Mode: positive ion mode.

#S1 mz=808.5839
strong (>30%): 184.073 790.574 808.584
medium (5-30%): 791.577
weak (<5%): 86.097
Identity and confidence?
Level 3: PC 38:5 | C46H82NO8P | [M+H]+. tR 3611 s.
Fragment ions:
184.073 = C5H15NO4P+
790.574 = C46H81NO7P+
808.584 = precursor

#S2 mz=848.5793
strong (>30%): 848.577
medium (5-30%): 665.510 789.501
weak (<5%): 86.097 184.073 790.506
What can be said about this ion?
Lipid PC 38:4;O (C46H84NO9P, [M+Na]+); chains and positions are not fixed. Confidence 0.97. tR 3615 s.
Fragment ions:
86.097 = C5H12N+
789.501 = C43H75NaO9P+
848.577 = precursor

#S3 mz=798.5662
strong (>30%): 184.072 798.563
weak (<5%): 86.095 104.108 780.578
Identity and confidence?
Lipid PC 36:4;O (C44H80NO9P, [M+H]+); chains and positions are not fixed. Confidence 0.97. tR 3620 s.
Fragment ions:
184.072 = C5H15NO4P+
798.563 = precursor

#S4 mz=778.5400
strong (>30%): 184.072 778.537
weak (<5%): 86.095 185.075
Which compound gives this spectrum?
phosphatidylcholine; PC 36:6; C44H76NO8P; [M+H]+. tR 3622 s.
Fragment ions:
184.072 = C5H15NO4P+
778.537 = precursor

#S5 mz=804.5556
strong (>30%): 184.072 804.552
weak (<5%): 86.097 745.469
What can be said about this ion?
Lipid PC 38:7 (C46H78NO8P, [M+H]+); chains and positions are not fixed. Confidence 1.00. tR 3640 s.
Fragment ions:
184.072 = C5H15NO4P+
804.552 = precursor

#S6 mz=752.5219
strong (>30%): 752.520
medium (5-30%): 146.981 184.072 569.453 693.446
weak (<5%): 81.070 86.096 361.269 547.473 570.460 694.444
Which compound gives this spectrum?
Likely formula C40H76NO8P ([M+Na]+, ion C40H76NNaO8P+). Confidence 0.96. tR 3642 s.
Fragment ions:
86.096 = C5H12N+
146.981 = C2H5NaO4P+
361.269 = C21H38NaO3+
547.473 = C35H63O4+
570.460 = C31H66NNaO4P+
693.446 = C37H67NaO8P+
752.520 = precursor

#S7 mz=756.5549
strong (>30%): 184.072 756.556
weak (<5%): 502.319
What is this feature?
[M+H]+ of PC 34:3, C42H78NO8P (rule-based lipid annotation). tR 3649 s.
Fragment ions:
184.072 = C5H15NO4P+
756.556 = precursor

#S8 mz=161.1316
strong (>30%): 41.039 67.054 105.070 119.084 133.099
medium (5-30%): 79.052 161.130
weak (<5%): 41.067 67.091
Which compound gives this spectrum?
Composition C12H17+; not identified further. Possibly formed in the source. Confidence 0.96. tR 3653 s.
Fragment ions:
41.039 = C3H5+
67.054 = C5H7+
105.070 = C8H9+

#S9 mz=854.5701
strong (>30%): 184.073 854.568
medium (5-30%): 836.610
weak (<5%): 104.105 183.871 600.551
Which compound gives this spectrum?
Fragments are those of a phosphatidylcholine. Mass fits PC 42:10, C50H80NO8P, as [M+H]+. tR 3658 s.
Fragment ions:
184.073 = C5H15NO4P+
854.568 = precursor

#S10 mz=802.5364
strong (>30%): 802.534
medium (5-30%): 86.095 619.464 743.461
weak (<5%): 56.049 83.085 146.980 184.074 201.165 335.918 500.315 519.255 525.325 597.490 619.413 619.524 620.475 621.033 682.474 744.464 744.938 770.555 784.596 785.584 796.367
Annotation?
Likely formula C44H78NO8P ([M+Na]+, ion C44H78NNaO8P+). Class: Glycerophospholipids. Confidence 0.93. tR 3662 s.
Fragment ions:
56.049 = C3H6N+
83.085 = C6H11+
619.413 = C36H60O6P+
620.475 = C35H68NNaO4P+
743.461 = C41H69NaO8P+
802.534 = precursor

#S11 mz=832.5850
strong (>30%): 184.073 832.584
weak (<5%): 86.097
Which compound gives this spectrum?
Likely formula C48H82NO8P ([M+H]+, ion C48H83NO8P+). Class: Glycerophospholipids. Confidence 1.00. tR 3696 s.
Fragment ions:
184.073 = C5H15NO4P+
832.584 = precursor

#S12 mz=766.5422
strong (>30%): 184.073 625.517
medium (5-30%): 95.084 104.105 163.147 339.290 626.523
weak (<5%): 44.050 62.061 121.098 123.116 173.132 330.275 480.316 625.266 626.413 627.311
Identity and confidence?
Composition C43H77NO8P+; not identified further. Confidence 1.00. tR 3698 s.
Fragment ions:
44.050 = C2H6N+
163.147 = C12H19+
184.073 = C5H15NO4P+
625.517 = C41H69O4+

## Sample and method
Organism or sample type: Homo sapiens
Mass spectrometer: 6545 Q-TOF LC/MS
Study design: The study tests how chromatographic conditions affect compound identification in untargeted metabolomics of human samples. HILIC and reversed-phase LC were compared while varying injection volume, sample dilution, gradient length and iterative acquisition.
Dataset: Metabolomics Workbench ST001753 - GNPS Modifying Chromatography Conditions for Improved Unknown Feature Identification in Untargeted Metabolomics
Tags: GNPS
Repository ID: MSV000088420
